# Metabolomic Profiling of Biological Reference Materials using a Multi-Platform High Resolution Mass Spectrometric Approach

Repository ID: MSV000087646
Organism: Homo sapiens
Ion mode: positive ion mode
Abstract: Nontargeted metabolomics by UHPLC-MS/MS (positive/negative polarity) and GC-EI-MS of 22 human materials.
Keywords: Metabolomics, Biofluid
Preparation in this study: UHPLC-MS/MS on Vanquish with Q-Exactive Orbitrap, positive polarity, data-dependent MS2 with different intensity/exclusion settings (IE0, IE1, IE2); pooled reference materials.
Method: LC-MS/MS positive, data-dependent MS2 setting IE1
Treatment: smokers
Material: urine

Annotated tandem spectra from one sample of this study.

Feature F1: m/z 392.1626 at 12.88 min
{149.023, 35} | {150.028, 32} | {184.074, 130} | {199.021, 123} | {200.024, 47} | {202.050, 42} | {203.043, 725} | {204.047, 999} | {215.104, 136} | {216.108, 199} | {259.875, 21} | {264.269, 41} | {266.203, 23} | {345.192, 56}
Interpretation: Unknown.

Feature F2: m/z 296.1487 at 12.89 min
{55.055, 694} = C4H7+ | {79.054, 990} = C6H7+ | {84.044, 196} = C4H6NO+ | {91.054, 113} = C7H7+ | {93.070, 999} = C7H9+ | {102.055, 232} = C4H8NO2+ | {105.070, 118} = C8H9+ | {107.085, 148} = C8H11+ | {121.101, 799} = C9H13+ | {130.050, 655} = C5H8NO3+ | {131.086, 393} = C10H11+ | {148.060, 529} = C5H10NO4+ | {149.096, 663} = C10H13O+ | {296.151, 405} = C15H22NO5+ (precursor)
Interpretation: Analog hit: FA 10:3 amide of glutamine | [M+H]+ | delta +0.9840 | +O -HN. That gives C15H21NO5 ([M+H]+). Treat the relationship as a lead only.

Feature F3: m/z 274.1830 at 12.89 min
{61.011, 121} = C2H5S+ | {69.070, 309} = C5H9+ | {81.070, 265} = C6H9+ | {95.085, 293} = C7H11+ | {127.021, 144} = C6H7OS+ | {137.132, 494} = C10H17+ | {145.032, 326} = C6H9O2S+ | {161.132, 383} = C12H17+ | {169.105, 680} = C10H17S+ | {179.143, 210} = C12H19O+ | {183.120, 133} = C11H19S+ | {211.115, 374} = C12H19OS+ | {229.126, 905} = C12H21O2S+ | {257.157, 999} = C14H25O2S+
Interpretation: The ion is C14H28NO2S+. Estimated probability 0.93.

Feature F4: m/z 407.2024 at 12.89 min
{84.081, 277} = C5H10N+ | {123.080, 470} = C8H11O+ | {129.102, 96} = C6H13N2O+ | {171.084, 495} = C9H15OS+ | {171.112, 92} | {189.124, 210} = C8H17N2O3+ | {207.101, 70} = C12H15O3+ | {219.087, 999} = C10H19OS2+ | {231.134, 80} = C10H19N2O4+ | {254.158, 418} = C14H24NOS+ | {302.160, 96} = C15H28NOS2+ | {317.189, 90} = C15H29N2O3S+ | {359.199, 429} = C17H31N2O4S+ | {407.201, 819} = C18H35N2O4S2+ (precursor)
Interpretation: C18H35N2O4S2+; most likely C18H34N2O4S2 as [M+H]+. No structure assigned. Likely class: Carboxylic acids and derivatives. Estimated probability 0.90.
Chance of each structure for C18H34N2O4S2 [M+H]+: CSCCC(CCCCC(=O)NCCCCC(NC(C)=O)C(=O)O)SC (in silico), p=0.12; none of these, p=0.88

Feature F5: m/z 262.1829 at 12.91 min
{61.011, 168} = C2H5S+ | {68.954, 55} | {69.070, 71} = C5H9+ | {83.086, 88} = C6H11+ | {83.933, 52} | {92.079, 59} | {92.125, 57} | {97.065, 77} = C6H9O+ | {116.053, 63} = C5H10NS+ | {149.133, 536} = C11H17+ | {167.143, 568} = C11H19O+ | {185.154, 197} = C11H21O2+ | {245.157, 999} = C13H25O2S+ | {262.185, 126} = C13H28NO2S+ (precursor)
Interpretation: Ion formula probably C13H28NO2S+. Estimated probability 0.66.

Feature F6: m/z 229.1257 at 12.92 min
{85.011, 89} = C4H5S+ | {87.026, 33} | {99.026, 39} | {127.021, 177} = C6H7OS+ | {135.117, 26} | {145.032, 132} = C6H9O2S+ | {169.104, 999} = C10H17S+ | {183.081, 30} | {183.120, 169} = C11H19S+ | {211.115, 120} = C12H19OS+ | {229.125, 777} = C12H21O2S+ (precursor)
Interpretation: The ion is C12H21O2S+. Estimated probability 1.00.

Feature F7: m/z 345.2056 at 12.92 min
{81.070, 145} = C6H9+ | {105.070, 128} = C8H9+ | {147.117, 440} = C11H15+ | {171.117, 76} = C13H15+ | {200.165, 80} | {255.102, 91} | {269.191, 80} | {283.168, 92} = C19H23O2+ | {285.184, 92} = C19H25O2+ | {299.201, 87} = C20H27O2+ | {309.184, 136} = C21H25O2+ | {327.159, 86} | {327.194, 400} = C21H27O3+ | {345.206, 999} = C21H29O4+ (precursor)
Interpretation: The ion is C21H29O4+. Estimated probability 0.98.

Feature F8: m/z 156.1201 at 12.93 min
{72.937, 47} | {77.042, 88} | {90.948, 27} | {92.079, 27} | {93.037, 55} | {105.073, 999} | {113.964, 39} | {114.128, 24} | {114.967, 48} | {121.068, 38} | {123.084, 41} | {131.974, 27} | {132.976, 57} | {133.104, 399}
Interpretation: Unknown.

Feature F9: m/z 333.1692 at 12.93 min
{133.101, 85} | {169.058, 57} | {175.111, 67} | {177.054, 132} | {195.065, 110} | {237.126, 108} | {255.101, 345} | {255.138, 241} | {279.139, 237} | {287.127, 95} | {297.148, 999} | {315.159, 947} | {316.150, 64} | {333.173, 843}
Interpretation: Unassigned.

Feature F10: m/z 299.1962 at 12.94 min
{69.070, 129} = C5H9+ | {83.060, 89} = C4H7N2+ | {84.044, 161} = C4H6NO+ | {97.065, 44} = C6H9O+ | {101.071, 181} = C4H9N2O+ | {129.066, 404} = C5H9N2O2+ | {130.050, 999} = C5H8NO3+ | {135.117, 184} = C10H15+ | {147.076, 693} = C5H11N2O3+ | {153.127, 317} = C10H17O+ | {170.154, 164} = C10H20NO+ | {281.226, 103} | {282.170, 83} = C15H24NO4+ | {299.197, 407} = C15H27N2O4+ (precursor)
Interpretation: The ion is C15H27N2O4+. Estimated probability 1.00.

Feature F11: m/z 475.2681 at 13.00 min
{81.070, 110} = C6H9+ | {92.079, 79} | {133.102, 93} = C10H13+ | {135.116, 91} = C10H15+ | {147.117, 125} = C11H15+ | {159.029, 132} = C6H7O5+ | {159.116, 81} = C12H15+ | {171.117, 77} = C13H15+ | {239.013, 175} | {255.210, 136} = C19H27+ | {281.226, 999} = C21H29+ | {299.237, 779} = C21H31O+ | {457.257, 181} = C27H37O6+ | {475.269, 163} = C27H39O7+ (precursor)
Interpretation: Ion formula probably C27H39O7+. Estimated probability 0.84.

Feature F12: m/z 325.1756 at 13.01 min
{71.086, 44} = C5H11+ | {84.044, 94} = C4H6NO+ | {92.078, 40} | {93.070, 37} | {95.085, 34} | {101.071, 38} | {129.066, 142} = C5H9N2O2+ | {130.050, 559} = C5H8NO3+ | {147.076, 114} = C5H11N2O3+ | {151.112, 984} = C10H15O+ | {179.107, 999} = C11H15O2+ | {196.133, 188} = C11H18NO2+ | {250.310, 34} | {262.144, 89} = C15H20NO3+
Interpretation: C16H25N2O5+; most likely C16H24N2O5 as [M+H]+. No structure assigned. Estimated probability 0.95.

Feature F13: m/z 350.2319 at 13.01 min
{60.081, 104} = C3H10N+ | {85.028, 685} = C4H5O2+ | {144.102, 24} | {161.132, 336} = C12H17+ | {207.138, 15} | {291.159, 201} = C17H23O4+ | {350.232, 999} = C20H32NO4+ (precursor)
Interpretation: The ion is C20H32NO4+. Estimated probability 1.00.

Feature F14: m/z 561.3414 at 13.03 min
{129.091, 157} = C7H13O2+ | {145.101, 86} = C11H13+ | {213.164, 103} = C16H21+ | {227.179, 99} = C17H23+ | {239.179, 88} = C18H23+ | {241.195, 85} = C18H25+ | {253.194, 141} = C19H25+ | {255.210, 99} = C19H27+ | {323.273, 104} = C24H35+ | {349.289, 264} = C26H37+ | {367.299, 389} = C26H39O+ | {385.310, 999} = C26H41O2+ | {543.331, 213} = C32H47O7+ | {561.345, 148} = C32H49O8+ (precursor)
Interpretation: The ion is C32H49O8+. Likely class: Steroids and steroid derivatives. Estimated probability 1.00.

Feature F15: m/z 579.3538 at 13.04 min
{129.091, 145} = C7H13O2+ | {141.018, 119} = C6H5O4+ | {147.117, 68} = C11H15+ | {159.117, 68} = C12H15+ | {227.179, 67} = C17H23+ | {241.195, 74} = C18H25+ | {253.195, 122} = C19H25+ | {323.273, 97} = C24H35+ | {349.289, 254} = C26H37+ | {367.299, 274} = C26H39O+ | {385.310, 999} = C26H41O2+ | {403.201, 84} | {543.329, 166} | {561.342, 77} = C32H49O8+
Interpretation: The ion is C32H51O9+. Likely class: Steroids and steroid derivatives. Estimated probability 0.94.

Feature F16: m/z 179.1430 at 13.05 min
{81.070, 107} = C6H9+ | {91.054, 45} = C7H7+ | {93.070, 83} = C7H9+ | {95.085, 179} = C7H11+ | {105.070, 71} = C8H9+ | {107.086, 48} = C8H11+ | {109.101, 45} = C8H13+ | {119.085, 163} = C9H11+ | {121.101, 80} = C9H13+ | {133.101, 115} = C10H13+ | {135.117, 145} = C10H15+ | {137.133, 46} = C10H17+ | {161.132, 441} = C12H17+ | {179.143, 999} = C12H19O+ (precursor)
Interpretation: The ion is C12H19O+. Estimated probability 1.00.

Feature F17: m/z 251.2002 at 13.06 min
{67.054, 371} = C5H7+ | {81.070, 444} = C6H9+ | {93.070, 158} = C7H9+ | {95.085, 380} = C7H11+ | {109.101, 268} = C8H13+ | {121.101, 292} = C9H13+ | {123.117, 226} = C9H15+ | {135.117, 274} = C10H15+ | {137.132, 145} = C10H17+ | {149.096, 155} = C10H13O+ | {163.112, 147} = C11H15O+ | {215.180, 147} = C16H23+ | {233.189, 270} = C16H25O+ | {251.200, 999} = C16H27O2+ (precursor)
Interpretation: The ion is C16H27O2+. Estimated probability 1.00.

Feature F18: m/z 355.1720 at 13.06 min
{57.070, 27} | {83.085, 144} = C6H11+ | {96.990, 33} | {157.011, 49} = C4H6NaO5+ | {163.000, 241} | {181.011, 88} = C6H6NaO5+ | {199.021, 999} = C6H8NaO6+ | {213.164, 21} | {217.032, 320} = C6H10NaO7+ | {355.172, 626} = C16H28NaO7+ (precursor)
Interpretation: C16H28NaO7+; most likely C16H28O7 as [M+Na]+. No structure assigned. Estimated probability 0.99.
Chance of each structure for C16H28O7 [M+Na]+: CC1CCC(C(C)C)C(OC2OC(C(=O)O)C(O)C(O)C2O)C1, p=0.42; none of these, p=0.58

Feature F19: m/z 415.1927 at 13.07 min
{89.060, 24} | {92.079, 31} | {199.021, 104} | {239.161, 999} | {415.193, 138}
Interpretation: No annotation.

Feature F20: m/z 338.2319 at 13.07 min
{60.081, 173} = C3H10N+ | {62.060, 45} = C2H8NO+ | {74.967, 26} | {85.028, 676} = C4H5O2+ | {93.070, 27} | {133.101, 31} = C10H13+ | {135.117, 190} = C10H15+ | {144.102, 39} = C7H14NO2+ | {149.133, 50} = C11H17+ | {177.127, 69} = C12H17O+ | {195.138, 80} = C12H19O2+ | {279.158, 217} = C16H23O4+ | {333.986, 27} | {338.233, 999} = C19H32NO4+ (precursor)
Interpretation: acylcarnitine; CAR 12:3; C19H31NO4; [M+H]+.
